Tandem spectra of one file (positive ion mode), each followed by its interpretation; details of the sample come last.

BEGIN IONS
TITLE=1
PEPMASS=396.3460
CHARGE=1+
81.066 3
82.074 3
83.085 4 C6H11+
86.096 100 C5H12N+
91.054 2
95.086 5 C7H11+
111.086 2
119.081 2
121.099 3
132.102 84 C6H14NO2+
149.056 2
165.073 2
165.162 3
225.124 2
235.158 2
240.866 2
255.172 2
265.246 5
309.275 10
321.254 2
329.194 2
350.340 6 C23H44NO+
378.373 4
379.299 2
396.351 12 C24H46NO3+ (precursor)
END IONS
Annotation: FA 18:1 amide of leucine, C24H45NO3, [M+H]+ (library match). Compound class: N-acyl amide. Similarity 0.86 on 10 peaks. It comes off at 382 s.

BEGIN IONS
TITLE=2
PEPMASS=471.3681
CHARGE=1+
81.069 68 C6H9+
83.085 89 C6H11+
84.090 10
91.054 11 C7H7+
95.085 63 C7H11+
97.102 100 C7H13+
98.980 8
99.886 9
101.060 7 C5H9O2+
109.102 49
110.093 8
111.117 31 C8H15+
113.134 10
121.050 8 C4H9O4+
123.117 26 C9H15+
125.132 17 C9H17+
127.151 9
128.019 8
137.129 7
139.146 13
152.151 11
163.146 7
165.163 12 C12H21+
193.198 22
196.217 8
209.065 9
255.237 8
285.265 9
289.291 16
291.304 31 C21H39+
313.289 7
411.373 9
454.415 13
468.300 20
469.308 9
469.375 8
END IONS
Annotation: The ion is C27H51O6+. (p = 0.98). It comes off at 408 s.

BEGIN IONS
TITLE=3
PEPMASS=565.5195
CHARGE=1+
81.071 17 C6H9+
83.048 6 C5H7O+
83.085 19 C6H11+
85.100 10 C6H13+
93.070 9 C7H9+
95.086 14 C7H11+
97.064 7 C6H9O+
97.101 14 C7H13+
107.086 8 C8H11+
109.100 15 C8H13+
111.081 5 C7H11O+
111.116 7 C8H15+
115.077 7
121.101 19 C9H13+
123.117 7 C9H15+
125.097 7 C8H13O+
125.131 5
135.117 22 C10H15+
139.112 14 C9H15O+
149.133 13 C11H17+
153.127 10 C10H17O+
163.148 11 C12H19+
165.164 5 C12H21+
167.144 9
177.160 5
181.157 7
185.154 13 C11H21O2+
199.166 6
213.187 8
247.241 30 C18H31+
265.252 100 C18H33O+
266.254 21
283.265 33
529.500 17 C36H65O2+
547.511 8
563.356 7
END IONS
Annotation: The ion is C36H69O4+. Likely class: Fatty Acyls. (p = 1.00). It comes off at 403 s.

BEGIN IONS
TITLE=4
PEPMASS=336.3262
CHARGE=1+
81.070 51 C6H9+
83.085 46 C6H11+
95.086 44 C7H11+
97.063 21
97.101 60 C7H13+
100.075 28 C5H10NO+
105.071 20
108.090 13
109.101 53 C8H13+
111.117 20 C8H15+
114.090 14
119.086 15 C9H11+
121.101 14 C9H13+
123.117 17 C9H15+
125.097 19
125.131 12
126.086 14
128.111 15
133.100 16
135.116 36
137.099 13
137.135 29
142.121 15
149.129 20
156.139 14 C9H18NO+
170.151 20
191.181 15
196.177 15
219.212 14 C16H27+
221.192 14
224.201 14 C14H26NO+
301.287 44
319.299 96 C22H39O+
320.303 25
334.310 20
336.325 100 C22H42NO+ (precursor)
END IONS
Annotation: Ion C22H42NO+, likely [M+H]+ of C22H41NO; structure open. (p = 0.91). It comes off at 414 s.

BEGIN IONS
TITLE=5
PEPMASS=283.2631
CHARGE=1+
79.055 15 C6H7+
81.069 36 C6H9+
83.086 37 C6H11+
85.101 45 C6H13+
88.074 11
93.069 16 C7H9+
95.086 27 C7H11+
97.064 28 C6H9O+
97.101 52 C7H13+
99.117 14 C7H15+
107.085 22 C8H11+
109.102 23 C8H13+
111.080 25 C7H11O+
111.117 32 C8H15+
115.075 15 C6H11O2+
121.101 41 C9H13+
123.117 21 C9H15+
125.096 31 C8H13O+
125.133 16 C9H17+
129.090 14
135.117 59 C10H15+
139.111 44 C9H15O+
143.106 15 C8H15O2+
149.132 43 C11H17+
153.127 37 C10H17O+
163.148 21
167.142 39 C11H19O+
177.163 25
181.160 27 C12H21O+
191.179 24
195.174 16 C13H23O+
223.209 16
247.242 100 C18H31+
248.244 12
265.252 73 C18H33O+
266.257 12
END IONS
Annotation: The ion is C18H35O2+. Possibly formed in the source. (p = 1.00). It comes off at 401 s.

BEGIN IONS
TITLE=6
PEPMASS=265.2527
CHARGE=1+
79.053 21
81.071 46 C6H9+
83.050 12
83.085 69 C6H11+
93.070 13 C7H9+
95.084 16
97.103 26
107.085 35 C8H11+
109.102 16 C8H13+
121.104 29
135.116 10 C10H15+
137.134 18
139.110 25
145.099 6
149.134 13
163.147 13
165.165 15
247.242 75 C18H31+
265.253 100 C18H33O+ (precursor)
END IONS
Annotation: The ion is C18H33O+. (p = 1.00). It comes off at 407 s.

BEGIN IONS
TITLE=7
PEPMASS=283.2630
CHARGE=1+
81.070 29 C6H9+
83.086 67 C6H11+
85.065 11 C5H9O+
85.101 39 C6H13+
88.077 12
93.069 18 C7H9+
95.086 34 C7H11+
97.064 36 C6H9O+
97.102 77 C7H13+
101.059 10 C5H9O2+
102.094 13
107.084 32
109.100 35 C8H13+
111.081 22 C7H11O+
111.117 35 C8H15+
115.074 13
121.102 39 C9H13+
125.096 26 C8H13O+
129.092 15
135.116 43 C10H15+
139.111 40 C9H15O+
149.132 41 C11H17+
153.127 41 C10H17O+
163.147 23
164.152 11
167.142 29 C11H19O+
177.163 27
181.157 24
191.179 10
195.173 18
209.192 22
247.241 100 C18H31+
248.246 16
265.252 81 C18H33O+
266.252 17
283.264 11 C18H35O2+ (precursor)
END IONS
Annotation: The ion is C18H35O2+. Possibly formed in the source. (p = 1.00). It comes off at 402 s.

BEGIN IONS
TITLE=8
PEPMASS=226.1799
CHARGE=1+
77.039 7 C6H5+
81.071 57 C6H9+
82.070 6
83.088 8
84.082 6
86.067 8
95.086 54 C7H11+
97.103 13
107.086 14 C8H11+
109.102 15 C8H13+
111.079 12
114.089 9
121.105 9
123.084 5
124.081 6
125.093 11
131.084 11
133.103 6
139.106 5
145.100 12
147.118 19
149.121 6
149.143 8
151.145 7
152.108 7 C9H14NO+
153.095 9
163.146 40
167.101 5
173.133 100 C13H17+
174.136 6
181.158 15 C12H21O+
191.142 41 C13H19O+
192.151 10 C13H20O+•
198.182 8
209.153 47 C13H21O2+
226.180 77 C13H24NO2+ (precursor)
END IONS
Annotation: The ion is C13H24NO2+. (p = 1.00). It comes off at 389 s.

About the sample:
Organism: Homo sapiens
Acquired on: maXis
Material: feces (swab extract)
Extract: 90% ethanol
Project: AMG 500 09202016
Accession: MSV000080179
